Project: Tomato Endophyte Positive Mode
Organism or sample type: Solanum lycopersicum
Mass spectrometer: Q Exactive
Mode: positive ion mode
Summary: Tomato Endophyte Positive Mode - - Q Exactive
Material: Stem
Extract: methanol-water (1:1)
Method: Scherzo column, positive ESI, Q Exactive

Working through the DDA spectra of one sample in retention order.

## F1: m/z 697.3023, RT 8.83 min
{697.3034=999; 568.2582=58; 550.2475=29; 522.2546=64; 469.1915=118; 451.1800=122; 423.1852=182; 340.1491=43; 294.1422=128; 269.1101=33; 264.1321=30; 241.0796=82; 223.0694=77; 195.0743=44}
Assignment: Likely formula C28H46N6O13 ([M+Na]+, ion C28H46N6NaO13+).
Peaks:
- 697.3034 = C28H46N6NaO13+ precursor
- 568.2582 = C23H39N5NaO10+
- 294.1422 = C12H21N3NaO4+
- 264.1321 = C11H19N3NaO3+
- 241.0796 = C8H14N2NaO5+
- 195.0743 = C7H12N2NaO3+

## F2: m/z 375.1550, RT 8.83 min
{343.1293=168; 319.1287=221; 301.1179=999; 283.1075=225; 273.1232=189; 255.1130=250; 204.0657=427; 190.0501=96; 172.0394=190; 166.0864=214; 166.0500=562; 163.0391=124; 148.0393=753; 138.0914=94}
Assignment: Likely formula C19H22N2O6 ([M+H]+, ion C19H23N2O6+).
Peaks:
- 343.1293 = C18H19N2O5+ (loss of CH4O)
- 319.1287 = C16H19N2O5+ (loss of C3H4O)
- 301.1179 = C16H17N2O4+ (loss of C3H6O2)
- 283.1075 = C16H15N2O3+ (loss of C3H8O3)
- 273.1232 = C15H17N2O3+
- 255.1130 = C15H15N2O2+
- 204.0657 = C11H10NO3+
- 190.0501 = C10H8NO3+
- 172.0394 = C10H6NO2+
- 166.0864 = C9H12NO2+
- 166.0500 = C8H8NO3+
- 163.0391 = C9H7O3+
- 148.0393 = C8H6NO2+
- 138.0914 = C8H12NO+

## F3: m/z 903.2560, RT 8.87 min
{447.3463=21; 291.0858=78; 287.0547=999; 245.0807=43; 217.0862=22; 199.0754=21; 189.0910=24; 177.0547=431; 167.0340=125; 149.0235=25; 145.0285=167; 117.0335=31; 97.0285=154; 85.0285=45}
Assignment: Ion formula C42H47O22+; adduct and structure open. Likely class: Flavonoids.
Peaks:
- 291.0858 = C15H15O6+
- 287.0547 = C15H11O6+
- 245.0807 = C14H13O4+
- 177.0547 = C10H9O3+
- 167.0340 = C8H7O4+
- 145.0285 = C9H5O2+
- 97.0285 = C5H5O2+
- 85.0285 = C4H5O2+

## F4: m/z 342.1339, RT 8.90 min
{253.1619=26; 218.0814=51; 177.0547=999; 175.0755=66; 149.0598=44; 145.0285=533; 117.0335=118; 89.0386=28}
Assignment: Ion formula C19H20NO5+; adduct and structure open.
Peaks:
- 218.0814 = C12H12NO3+
- 177.0547 = C10H9O3+
- 175.0755 = C11H11O2+
- 149.0598 = C9H9O2+
- 145.0285 = C9H5O2+
- 117.0335 = C8H5O+

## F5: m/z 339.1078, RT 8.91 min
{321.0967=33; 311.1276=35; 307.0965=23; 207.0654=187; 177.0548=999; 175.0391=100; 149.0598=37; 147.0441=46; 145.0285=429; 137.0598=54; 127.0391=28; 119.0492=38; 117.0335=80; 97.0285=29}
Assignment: Ion formula C16H19O8+; adduct and structure open. Likely class: Cinnamic acids and derivatives.
Peaks:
- 207.0654 = C11H11O4+
- 177.0548 = C10H9O3+
- 175.0391 = C10H7O3+
- 147.0441 = C9H7O2+
- 145.0285 = C9H5O2+
- 137.0598 = C8H9O2+
- 117.0335 = C8H5O+

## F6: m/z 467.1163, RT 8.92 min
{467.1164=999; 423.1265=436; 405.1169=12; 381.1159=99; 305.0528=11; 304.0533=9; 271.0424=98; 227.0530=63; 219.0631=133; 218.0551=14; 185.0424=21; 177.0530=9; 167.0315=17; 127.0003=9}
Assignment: Likely formula C19H24O12 ([M+Na]+, ion C19H24NaO12+). Likely class: Organooxygen compounds.
Peaks:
- 467.1164 = C19H24NaO12+ precursor
- 423.1265 = C18H24NaO10+ (loss of CO2)
- 381.1159 = C16H22NaO9+ (loss of C3H2O3)
- 271.0424 = C9H12NaO8+
- 227.0530 = C8H12NaO6+
- 219.0631 = C10H12NaO4+
- 185.0424 = C6H10NaO5+

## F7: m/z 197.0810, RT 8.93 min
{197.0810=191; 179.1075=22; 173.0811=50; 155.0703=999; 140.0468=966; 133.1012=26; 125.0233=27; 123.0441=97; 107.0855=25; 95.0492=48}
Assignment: Neutral formula C10H12O4 ([M+H]+); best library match 3',5'-Dimethoxy-4'-hydroxyacetophenone, SMILES c1c(C(C)=O)cc(OC)c(O)c1OC. Alternative with the same formula: COc1cc(O)c(C(C)=O)cc1OC. Compound class: Organic oxygen compounds / Organooxygen compounds.
Peaks:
- 197.0810 = C10H13O4+ precursor
- 155.0703 = C8H11O3+ (loss of C2H2O)
- 140.0468 = C7H8O3+•
- 125.0233 = C6H5O3+ (loss of C4H8O)
- 123.0441 = C7H7O2+ (loss of C3H6O2)
- 95.0492 = C6H7O+

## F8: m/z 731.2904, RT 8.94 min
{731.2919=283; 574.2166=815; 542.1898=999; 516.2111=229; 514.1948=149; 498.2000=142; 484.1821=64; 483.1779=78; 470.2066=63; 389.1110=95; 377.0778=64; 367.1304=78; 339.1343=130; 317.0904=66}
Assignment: No confident match or formula.

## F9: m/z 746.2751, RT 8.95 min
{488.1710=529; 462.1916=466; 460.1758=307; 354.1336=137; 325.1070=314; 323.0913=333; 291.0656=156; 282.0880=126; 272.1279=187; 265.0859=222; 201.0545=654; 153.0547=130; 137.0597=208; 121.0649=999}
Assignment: Likely formula C39H43N3O10S ([M+H]+, ion C39H44N3O10S+).
Peaks:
- 153.0547 = C8H9O3+
- 137.0597 = C8H9O2+
- 121.0649 = C8H9O+
Candidates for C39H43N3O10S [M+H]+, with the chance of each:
- COc1cc(C(SCC(N)C(=O)O)C2C(=O)N(CCc3ccc(O)cc3)C(c3ccc(O)c(OC)c3)C2C(=O)NCCc2ccc(O)cc2)ccc1O (in silico), p=0.07
- COc1cc(C=C(C(=O)NCCc2ccc(O)cc2)C(C(=O)NCCc2ccc(O)cc2)C(SCC(N)C(=O)O)c2ccc(O)c(OC)c2)ccc1O (in silico), p=0.05
- not listed, p=0.88

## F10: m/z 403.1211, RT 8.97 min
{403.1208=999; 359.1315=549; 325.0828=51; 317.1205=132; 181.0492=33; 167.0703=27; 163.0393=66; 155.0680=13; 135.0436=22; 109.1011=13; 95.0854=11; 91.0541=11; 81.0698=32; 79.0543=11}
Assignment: Likely formula C15H24O11 ([M+Na]+, ion C15H24NaO11+).
Peaks:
- 403.1208 = C15H24NaO11+ precursor
- 359.1315 = C14H24NaO9+ (loss of CO2)
- 317.1205 = C12H22NaO8+ (loss of C3H2O3)
- 181.0492 = C9H9O4+
- 167.0703 = C9H11O3+
- 163.0393 = C9H7O3+
- 135.0436 = C8H7O2+
- 81.0698 = C6H9+

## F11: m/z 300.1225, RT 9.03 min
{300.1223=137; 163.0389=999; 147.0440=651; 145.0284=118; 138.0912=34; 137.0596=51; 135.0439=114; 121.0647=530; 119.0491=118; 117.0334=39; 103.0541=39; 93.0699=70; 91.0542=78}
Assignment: [M+H]+ of C17H17NO4. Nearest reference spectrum n-trans-caffeoyltyramine, O=C(C=Cc1ccc(O)c(O)c1)NCCc1ccc(O)cc1; the fit is partial, so an isomer is as likely. Class: Cinnamic acids and derivatives.
Peaks:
- 300.1223 = C17H18NO4+ precursor
- 163.0389 = C9H7O3+
- 145.0284 = C9H5O2+
- 138.0912 = C8H12NO+
- 135.0439 = C8H7O2+
- 121.0647 = C8H9O+
- 117.0334 = C8H5O+
- 103.0541 = C8H7+
- 93.0699 = C7H9+
- 91.0542 = C7H7+

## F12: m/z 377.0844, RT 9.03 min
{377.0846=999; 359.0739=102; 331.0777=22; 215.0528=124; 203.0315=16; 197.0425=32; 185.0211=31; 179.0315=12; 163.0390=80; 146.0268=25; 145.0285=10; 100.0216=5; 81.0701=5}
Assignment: Chlorogenic Acid, C16H18O9, [M+Na]+, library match (level 2). SMILES O=C(C=Cc1ccc(O)c(O)c1)OC1CC(O)(C(=O)O)CC(O)C1O. (Organic oxygen compounds > Organooxygen compounds).
Peaks:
- 377.0846 = C16H18NaO9+ precursor
- 359.0739 = C16H16NaO8+ (loss of H2O)
- 215.0528 = C7H12NaO6+
- 197.0425 = C7H10NaO5+
- 185.0211 = C9H6NaO3+
- 163.0390 = C9H7O3+ caffeoyl acylium

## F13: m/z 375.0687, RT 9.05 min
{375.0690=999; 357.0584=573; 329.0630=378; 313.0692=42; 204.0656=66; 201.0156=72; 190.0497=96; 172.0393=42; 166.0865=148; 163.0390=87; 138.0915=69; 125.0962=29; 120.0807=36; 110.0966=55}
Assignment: Likely formula C16H16O9 ([M+Na]+, ion C16H16NaO9+).
Peaks:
- 375.0690 = C16H16NaO9+ precursor
- 357.0584 = C16H14NaO8+ (loss of H2O)
- 329.0630 = C15H14NaO7+ (loss of CH2O2)
- 313.0692 = C15H14NaO6+ (loss of CH2O3)
- 201.0156 = C9H6NaO4+
- 163.0390 = C9H7O3+
- 125.0962 = C8H13O+
Candidates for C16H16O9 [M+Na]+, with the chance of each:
- Chlorogenoquinone (Not validated), O=C(C=CC1=CC(=O)C(=O)C=C1)OC1CC(O)(C(=O)O)CC(O)C1O, p=0.13
- not listed, p=0.87

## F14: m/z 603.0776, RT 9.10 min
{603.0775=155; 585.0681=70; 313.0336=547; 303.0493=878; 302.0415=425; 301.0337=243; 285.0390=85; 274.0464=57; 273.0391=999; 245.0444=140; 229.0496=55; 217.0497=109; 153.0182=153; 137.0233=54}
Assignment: Ion formula C30H19O14+; adduct and structure open. Likely class: Flavonoids.
Peaks:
- 603.0775 = C30H19O14+ precursor
- 585.0681 = C30H17O13+ (loss of H2O)
- 313.0336 = C16H9O7+
- 303.0493 = C15H11O7+
- 302.0415 = C15H10O7+•
- 301.0337 = C15H9O7+
- 285.0390 = C15H9O6+
- 273.0391 = C14H9O6+
- 245.0444 = C13H9O5+
- 229.0496 = C13H9O4+
- 217.0497 = C12H9O4+
- 153.0182 = C7H5O4+
- 137.0233 = C7H5O3+

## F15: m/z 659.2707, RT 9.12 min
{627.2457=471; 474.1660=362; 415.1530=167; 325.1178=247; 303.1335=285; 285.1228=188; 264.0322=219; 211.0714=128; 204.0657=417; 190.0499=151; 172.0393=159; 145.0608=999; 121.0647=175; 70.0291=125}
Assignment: Likely formula C35H38N4O9 ([M+H]+, ion C35H39N4O9+). Likely class: Tetrapyrroles and derivatives.
Peaks:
- 627.2457 = C34H35N4O8+ (loss of CH4O)
- 474.1660 = C26H24N3O6+
- 415.1530 = C26H23O5+
- 325.1178 = C18H17N2O4+
- 303.1335 = C16H19N2O4+
- 285.1228 = C16H17N2O3+
- 211.0714 = C9H11N2O4+
- 204.0657 = C11H10NO3+
- 190.0499 = C10H8NO3+
- 172.0393 = C10H6NO2+
- 145.0608 = C5H9N2O3+
- 121.0647 = C8H9O+
- 70.0291 = C3H4NO+
Candidates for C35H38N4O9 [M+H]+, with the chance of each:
- COC(=O)C1C(=O)c2c([nH]c(Cc3[nH]c(C=O)c(C)c3CCO)c2C)C1c1[nH]c(C=C2NC(=O)C(C3CO3)=C2C)c(C)c1CCC(=O)O (in silico), p=0.20
- not listed, p=0.80

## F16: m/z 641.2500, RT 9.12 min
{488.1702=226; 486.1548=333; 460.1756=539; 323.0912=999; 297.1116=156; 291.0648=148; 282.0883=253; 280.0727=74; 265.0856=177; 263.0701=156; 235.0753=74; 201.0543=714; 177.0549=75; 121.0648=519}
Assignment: Likely formula C36H36N2O9 ([M+H]+, ion C36H37N2O9+).
Peaks:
- 488.1702 = C28H26NO7+
- 486.1548 = C28H24NO7+
- 460.1756 = C27H26NO6+
- 323.0912 = C19H15O5+
- 297.1116 = C18H17O4+
- 291.0648 = C18H11O4+
- 282.0883 = C17H14O4+•
- 265.0856 = C17H13O3+
- 263.0701 = C17H11O3+
- 235.0753 = C16H11O2+
- 201.0543 = C12H9O3+
- 177.0549 = C10H9O3+
- 121.0648 = C8H9O+

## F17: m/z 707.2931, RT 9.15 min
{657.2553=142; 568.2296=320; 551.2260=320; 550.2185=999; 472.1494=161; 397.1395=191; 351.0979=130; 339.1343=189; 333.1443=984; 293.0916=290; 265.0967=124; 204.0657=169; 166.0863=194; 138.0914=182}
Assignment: Likely formula C36H42N4O11 ([M+H]+, ion C36H43N4O11+). Likely class: Tetrapyrroles and derivatives.
Peaks:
- 657.2553 = C35H37N4O9+ (loss of CH6O2)
- 568.2296 = C29H34N3O9+
- 550.2185 = C29H32N3O8+
- 472.1494 = C26H22N3O6+
- 397.1395 = C21H21N2O6+
- 351.0979 = C19H15N2O5+
- 339.1343 = C19H19N2O4+
- 333.1443 = C17H21N2O5+
- 293.0916 = C17H13N2O3+
- 265.0967 = C16H13N2O2+
- 204.0657 = C11H10NO3+
- 166.0863 = C9H12NO2+
- 138.0914 = C8H12NO+

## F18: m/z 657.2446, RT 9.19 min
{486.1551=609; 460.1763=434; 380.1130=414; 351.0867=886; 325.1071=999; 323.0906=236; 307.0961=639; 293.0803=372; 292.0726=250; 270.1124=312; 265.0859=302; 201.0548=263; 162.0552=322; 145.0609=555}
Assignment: Likely formula C36H36N2O10 ([M+H]+, ion C36H37N2O10+).
Peaks:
- 486.1551 = C28H24NO7+
- 460.1763 = C27H26NO6+
- 380.1130 = C21H18NO6+
- 351.0867 = C20H15O6+
- 325.1071 = C19H17O5+
- 323.0906 = C19H15O5+
- 307.0961 = C19H15O4+
- 293.0803 = C18H13O4+
- 292.0726 = C18H12O4+•
- 270.1124 = C16H16NO3+
- 265.0859 = C17H13O3+
- 201.0548 = C12H9O3+
- 162.0552 = C9H8NO2+
- 145.0609 = C5H9N2O3+
Candidates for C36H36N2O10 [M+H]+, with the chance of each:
- COc1cc(C2Oc3c(OC)cc(C=CC(=O)NCC(O)c4ccc(O)cc4)cc3C2C(=O)NCC(O)c2ccc(O)cc2)ccc1O (in silico), p=0.17
- not listed, p=0.83

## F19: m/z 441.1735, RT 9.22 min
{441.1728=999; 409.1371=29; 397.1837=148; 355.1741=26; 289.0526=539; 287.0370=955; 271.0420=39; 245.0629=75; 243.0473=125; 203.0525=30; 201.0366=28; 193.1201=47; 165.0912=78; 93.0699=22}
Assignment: Likely formula C19H30O10 ([M+Na]+, ion C19H30NaO10+).
Peaks:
- 441.1728 = C19H30NaO10+ precursor
- 397.1837 = C18H30NaO8+ (loss of CO2)
- 289.0526 = C9H14NaO9+
- 287.0370 = C9H12NaO9+
- 271.0420 = C9H12NaO8+
- 245.0629 = C8H14NaO7+
- 243.0473 = C8H12NaO7+
- 193.1201 = C10H18NaO2+
- 165.0912 = C10H13O2+

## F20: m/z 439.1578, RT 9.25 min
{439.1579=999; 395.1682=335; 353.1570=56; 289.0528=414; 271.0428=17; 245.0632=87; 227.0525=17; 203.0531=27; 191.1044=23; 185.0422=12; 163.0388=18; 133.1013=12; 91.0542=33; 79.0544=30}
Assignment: Likely formula C19H28O10 ([M+Na]+, ion C19H28NaO10+).
Peaks:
- 439.1579 = C19H28NaO10+ precursor
- 395.1682 = C18H28NaO8+ (loss of CO2)
- 353.1570 = C16H26NaO7+ (loss of C3H2O3)
- 289.0528 = C9H14NaO9+
- 271.0428 = C9H12NaO8+
- 245.0632 = C8H14NaO7+
- 227.0525 = C8H12NaO6+
- 203.0531 = C6H12NaO6+
- 191.1044 = C10H16NaO2+
- 163.0388 = C9H7O3+
- 91.0542 = C7H7+
- 79.0544 = C6H7+

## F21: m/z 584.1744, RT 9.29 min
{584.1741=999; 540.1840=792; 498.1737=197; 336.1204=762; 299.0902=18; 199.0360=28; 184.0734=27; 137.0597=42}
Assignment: Likely formula C27H31NO12 ([M+Na]+, ion C27H31NNaO12+). Likely class: Organooxygen compounds.
Peaks:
- 584.1741 = C27H31NNaO12+ precursor
- 540.1840 = C26H31NNaO10+ (loss of CO2)
- 498.1737 = C24H29NNaO9+ (loss of C3H2O3)
- 336.1204 = C18H19NNaO4+
- 137.0597 = C8H9O2+
Candidates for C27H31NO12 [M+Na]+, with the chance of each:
- COc1cc(C=CC(=O)NCCc2ccc(O)cc2)ccc1OC1OC(COC(=O)CC(=O)O)C(O)C(O)C1O (in silico), p=0.11
- COc1cc(C=CC(=O)NCCc2ccc(OC3OC(COC(=O)CC(=O)O)C(O)C(O)C3O)cc2)ccc1O (in silico), p=0.06
- not listed, p=0.83

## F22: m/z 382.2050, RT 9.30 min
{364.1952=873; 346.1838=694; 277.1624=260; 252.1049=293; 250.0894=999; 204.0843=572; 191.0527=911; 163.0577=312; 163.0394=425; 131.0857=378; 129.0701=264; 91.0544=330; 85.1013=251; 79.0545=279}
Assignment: Ion formula probably C20H32NO4S+.
Peaks:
- 364.1952 = C20H30NO3S+ (loss of H2O)
- 346.1838 = C20H28NO2S+ (loss of 2 H2O)
- 277.1624 = C17H25OS+
- 252.1049 = C13H18NO2S+
- 250.0894 = C13H16NO2S+
- 204.0843 = C12H14NS+
- 191.0527 = C11H11OS+
- 163.0577 = C10H11S+
- 163.0394 = C9H7O3+
- 131.0857 = C10H11+
- 129.0701 = C10H9+
- 91.0544 = C7H7+
- 85.1013 = C6H13+
- 79.0545 = C6H7+

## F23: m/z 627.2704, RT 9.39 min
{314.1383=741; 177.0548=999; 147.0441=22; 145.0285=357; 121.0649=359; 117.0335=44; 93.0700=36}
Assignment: Ion formula C36H39N2O8+; adduct and structure open. Likely class: Phenols.
Peaks:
- 314.1383 = C18H20NO4+
- 177.0548 = C10H9O3+
- 145.0285 = C9H5O2+
- 121.0649 = C8H9O+
- 117.0335 = C8H5O+

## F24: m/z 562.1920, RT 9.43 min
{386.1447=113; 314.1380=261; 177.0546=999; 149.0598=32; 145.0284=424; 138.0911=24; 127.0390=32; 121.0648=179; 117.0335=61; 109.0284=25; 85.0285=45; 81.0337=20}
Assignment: Likely formula C27H31NO12 ([M+H]+, ion C27H32NO12+). Likely class: Organooxygen compounds.
Peaks:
- 386.1447 = C17H24NO9+
- 314.1380 = C18H20NO4+
- 177.0546 = C10H9O3+
- 145.0284 = C9H5O2+
- 121.0648 = C8H9O+
- 117.0335 = C8H5O+
- 85.0285 = C4H5O2+

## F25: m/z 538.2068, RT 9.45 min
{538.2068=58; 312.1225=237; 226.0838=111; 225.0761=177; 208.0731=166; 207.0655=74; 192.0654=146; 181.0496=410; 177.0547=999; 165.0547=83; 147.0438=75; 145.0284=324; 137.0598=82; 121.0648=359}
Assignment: Likely formula C29H31NO9 ([M+H]+, ion C29H32NO9+).
Peaks:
- 538.2068 = C29H32NO9+ precursor
- 312.1225 = C18H18NO4+
- 226.0838 = C11H14O5+•
- 225.0761 = C11H13O5+
- 208.0731 = C11H12O4+•
- 207.0655 = C11H11O4+
- 192.0654 = C10H10NO3+
- 181.0496 = C9H9O4+
- 177.0547 = C10H9O3+
- 165.0547 = C9H9O3+
- 147.0438 = C9H7O2+
- 145.0284 = C9H5O2+
- 137.0598 = C8H9O2+
- 121.0648 = C8H9O+
Candidates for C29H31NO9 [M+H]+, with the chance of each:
- COc1cc(C=CC(=O)NCCc2ccc(O)cc2)ccc1OC(CO)C(=O)c1cc(OC)c(O)c(OC)c1 (in silico), p=0.22
- not listed, p=0.78

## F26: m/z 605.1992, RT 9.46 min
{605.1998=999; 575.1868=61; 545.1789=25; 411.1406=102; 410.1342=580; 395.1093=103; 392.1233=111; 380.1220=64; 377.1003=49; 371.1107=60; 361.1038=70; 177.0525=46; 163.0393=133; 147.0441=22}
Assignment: Likely formula C31H34O11 ([M+Na]+, ion C31H34NaO11+). Likely class: 2-arylbenzofuran flavonoids.
Peaks:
- 605.1998 = C31H34NaO11+ precursor
- 575.1868 = C30H32NaO10+ (loss of CH2O)
- 545.1789 = C29H30NaO9+ (loss of C2H4O2)
- 411.1406 = C21H24NaO7+
- 410.1342 = C21H23NaO7+•
- 395.1093 = C20H20NaO7+
- 392.1233 = C21H21NaO6+•
- 380.1220 = C20H21NaO6+•
- 377.1003 = C20H18NaO6+
- 371.1107 = C18H20NaO7+
- 361.1038 = C20H18NaO5+
- 177.0525 = C8H10NaO3+
- 163.0393 = C9H7O3+
Candidates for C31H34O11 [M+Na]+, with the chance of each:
- COc1cc(C(=O)C(CO)Oc2c(OC)cc(C3Oc4c(OC)cc(C=CCO)cc4C3CO)cc2OC)ccc1O (in silico), p=0.18
- not listed, p=0.82

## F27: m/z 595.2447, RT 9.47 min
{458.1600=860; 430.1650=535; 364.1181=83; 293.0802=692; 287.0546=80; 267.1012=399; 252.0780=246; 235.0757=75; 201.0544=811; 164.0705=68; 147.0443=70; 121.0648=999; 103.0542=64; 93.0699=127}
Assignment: Likely formula C35H34N2O7 ([M+H]+, ion C35H35N2O7+). Likely class: Aryltetralin lignans.
Peaks:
- 458.1600 = C27H24NO6+
- 430.1650 = C26H24NO5+
- 364.1181 = C21H18NO5+
- 293.0802 = C18H13O4+
- 287.0546 = C15H11O6+
- 267.1012 = C17H15O3+
- 252.0780 = C16H12O3+•
- 235.0757 = C16H11O2+
- 201.0544 = C12H9O3+
- 164.0705 = C9H10NO2+
- 147.0443 = C9H7O2+
- 121.0648 = C8H9O+
- 103.0542 = C8H7+
- 93.0699 = C7H9+

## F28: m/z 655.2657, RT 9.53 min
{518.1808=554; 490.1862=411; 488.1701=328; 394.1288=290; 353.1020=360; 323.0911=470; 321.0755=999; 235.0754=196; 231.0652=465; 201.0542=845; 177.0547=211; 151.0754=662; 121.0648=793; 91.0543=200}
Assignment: Likely formula C37H38N2O9 ([M+H]+, ion C37H39N2O9+).
Peaks:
- 518.1808 = C29H28NO8+
- 490.1862 = C28H28NO7+
- 488.1701 = C28H26NO7+
- 394.1288 = C22H20NO6+
- 353.1020 = C20H17O6+
- 323.0911 = C19H15O5+
- 321.0755 = C19H13O5+
- 235.0754 = C16H11O2+
- 231.0652 = C13H11O4+
- 201.0542 = C12H9O3+
- 177.0547 = C10H9O3+
- 151.0754 = C9H11O2+
- 121.0648 = C8H9O+
- 91.0543 = C7H7+

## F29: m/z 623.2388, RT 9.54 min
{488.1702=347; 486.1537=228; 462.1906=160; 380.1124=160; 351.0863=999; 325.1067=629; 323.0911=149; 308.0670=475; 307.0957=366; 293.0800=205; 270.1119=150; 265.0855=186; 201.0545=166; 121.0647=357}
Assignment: Likely formula C36H34N2O8 ([M+H]+, ion C36H35N2O8+). Likely class: 2-arylbenzofuran flavonoids.
Peaks:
- 488.1702 = C28H26NO7+
- 486.1537 = C28H24NO7+
- 462.1906 = C27H28NO6+
- 380.1124 = C21H18NO6+
- 351.0863 = C20H15O6+
- 325.1067 = C19H17O5+
- 323.0911 = C19H15O5+
- 308.0670 = C18H12O5+•
- 307.0957 = C19H15O4+
- 293.0800 = C18H13O4+
- 270.1119 = C16H16NO3+
- 265.0855 = C17H13O3+
- 201.0545 = C12H9O3+
- 121.0647 = C8H9O+

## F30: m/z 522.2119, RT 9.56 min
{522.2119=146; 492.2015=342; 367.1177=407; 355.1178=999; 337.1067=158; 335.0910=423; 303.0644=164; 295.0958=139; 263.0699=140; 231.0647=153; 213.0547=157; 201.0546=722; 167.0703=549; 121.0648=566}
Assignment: Likely formula C29H31NO8 ([M+H]+, ion C29H32NO8+). Likely class: 2-arylbenzofuran flavonoids.
Peaks:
- 522.2119 = C29H32NO8+ precursor
- 492.2015 = C28H30NO7+ (loss of CH2O)
- 367.1177 = C21H19O6+
- 355.1178 = C20H19O6+
- 337.1067 = C20H17O5+
- 335.0910 = C20H15O5+
- 303.0644 = C19H11O4+
- 295.0958 = C18H15O4+
- 263.0699 = C17H11O3+
- 231.0647 = C13H11O4+
- 213.0547 = C13H9O3+
- 201.0546 = C12H9O3+
- 167.0703 = C9H11O3+
- 121.0648 = C8H9O+
Candidates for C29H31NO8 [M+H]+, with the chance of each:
- COc1cc(C2Oc3c(OC)cc(C=CC(=O)NCCc4ccc(O)cc4)cc3C2CO)cc(OC)c1O (in silico), p=0.22
- not listed, p=0.78
